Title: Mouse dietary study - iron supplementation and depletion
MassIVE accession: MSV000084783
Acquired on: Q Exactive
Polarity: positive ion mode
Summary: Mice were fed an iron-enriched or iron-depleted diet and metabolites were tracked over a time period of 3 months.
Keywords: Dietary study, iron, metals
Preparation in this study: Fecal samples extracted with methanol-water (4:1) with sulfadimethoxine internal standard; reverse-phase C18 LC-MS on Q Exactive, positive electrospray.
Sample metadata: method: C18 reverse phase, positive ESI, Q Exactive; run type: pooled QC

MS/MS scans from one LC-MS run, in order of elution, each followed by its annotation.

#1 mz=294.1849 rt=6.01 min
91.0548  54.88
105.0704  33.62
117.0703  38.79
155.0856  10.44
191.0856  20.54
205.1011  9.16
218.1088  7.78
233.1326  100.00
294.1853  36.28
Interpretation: Composition C20H24NO+; not identified further. Class: Dibenzocycloheptenes.
Fragment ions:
91.0548 C7H7+
105.0704 C8H9+ (C12H15NO lost)
117.0703 C9H9+ (C11H15NO lost)
155.0856 C12H11+ (C8H13NO lost)
191.0856 C15H11+ (C5H13NO lost)
205.1011 C16H13+ (C4H11NO lost)
233.1326 C18H17+ (C2H7NO lost)
294.1853 C20H24NO+ precursor

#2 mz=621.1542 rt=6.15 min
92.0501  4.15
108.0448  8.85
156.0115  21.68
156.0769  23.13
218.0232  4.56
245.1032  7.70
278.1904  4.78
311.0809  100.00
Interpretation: Composition C24H29N8O8S2+; not identified further. Class: Benzene and substituted derivatives.
Fragment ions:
92.0501 C6H6N+
108.0448 C6H6NO+
156.0115 C6H6NO2S+
156.0769 C6H10N3O2+

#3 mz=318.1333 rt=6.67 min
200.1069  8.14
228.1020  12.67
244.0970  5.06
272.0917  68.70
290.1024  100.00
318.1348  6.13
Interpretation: C17H20NO5+; most likely C17H19NO5 as [M+H]+. No structure assigned.
Fragment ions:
200.1069 C13H14NO+ (C4H6O4 lost)
228.1020 C14H14NO2+ (C3H6O3 lost)
244.0970 C14H14NO3+ (C3H6O2 lost)
272.0917 C15H14NO4+ (C2H6O lost)
290.1024 C15H16NO5+ (C2H4 lost)
318.1348 C17H20NO5+ precursor

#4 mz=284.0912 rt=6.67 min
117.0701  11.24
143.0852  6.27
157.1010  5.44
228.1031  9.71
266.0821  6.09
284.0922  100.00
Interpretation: Best ion formula, uncertain: C16H14NO4+.
Fragment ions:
117.0701 C9H9+ (C7H5NO4 lost)
143.0852 C11H11+ (C5H3NO4 lost)
228.1031 C14H14NO2+ (C2O2 lost)
266.0821 C16H12NO3+ (H2O lost)
284.0922 C16H14NO4+ precursor

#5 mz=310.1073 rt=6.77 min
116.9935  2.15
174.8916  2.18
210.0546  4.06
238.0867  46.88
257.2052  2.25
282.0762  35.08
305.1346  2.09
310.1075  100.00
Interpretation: Composition C18H16NO4+; not identified further.
Fragment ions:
210.0546 C13H8NO2+ (C5H8O2 lost)
238.0867 C15H12NO2+ (C3H4O2 lost)
282.0762 C16H12NO4+ (C2H4 lost)
310.1075 C18H16NO4+ precursor

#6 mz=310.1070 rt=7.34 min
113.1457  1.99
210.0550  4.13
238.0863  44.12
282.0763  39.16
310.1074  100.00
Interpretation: Composition C18H16NO4+; not identified further.
Fragment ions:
210.0550 C13H8NO2+ (C5H8O2 lost)
238.0863 C15H12NO2+ (C3H4O2 lost)
282.0763 C16H12NO4+ (C2H4 lost)
310.1074 C18H16NO4+ precursor
Ranked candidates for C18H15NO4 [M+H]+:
0.04 ethyl 4-(1,3-dioxo-4H-isoquinolin-2-yl)benzoate, CCOC(=O)c1ccc(N2C(=O)Cc3ccccc3C2=O)cc1
0.03 ethyl 2-(4-hydroxyphenyl)-4-oxoquinoline-1-carboxylate, CCOC(=O)n1c(-c2ccc(O)cc2)cc(=O)c2ccccc21
0.03 ethyl N-(2-oxo-3-phenylchromen-7-yl)carbamate, CCOC(=O)Nc1ccc2cc(-c3ccccc3)c(=O)oc2c1
0.90 something else

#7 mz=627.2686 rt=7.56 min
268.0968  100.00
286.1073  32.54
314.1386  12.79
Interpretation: Composition C36H39N2O8+; not identified further. Class: Coumarins and derivatives.
Fragment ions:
268.0968 C16H14NO3+
286.1073 C16H16NO4+
314.1386 C18H20NO4+
Ranked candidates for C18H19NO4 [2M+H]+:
0.30 Coumarin 314, CCOC(=O)c1cc2cc3c4c(c2oc1=O)CCCN4CCC3
0.70 something else

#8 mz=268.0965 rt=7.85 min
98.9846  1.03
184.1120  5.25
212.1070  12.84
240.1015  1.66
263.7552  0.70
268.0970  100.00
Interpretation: Composition C16H14NO3+; not identified further. Class: Coumarins and derivatives.
Fragment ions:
184.1120 C13H14N+ (C3O3 lost)
212.1070 C14H14NO+ (C2O2 lost)
240.1015 C15H14NO2+ (CO lost)
268.0970 C16H14NO3+ precursor
Ranked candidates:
0.30 Coumarin 343, O=C(O)c1cc2cc3c4c(c2oc1=O)CCCN4CCC3 as [M+H-H2O]+
0.04 Cc1cc(=O)oc2c1c(=O)n1c3c(cccc23)CCC1 as [M+H]+
0.66 something else
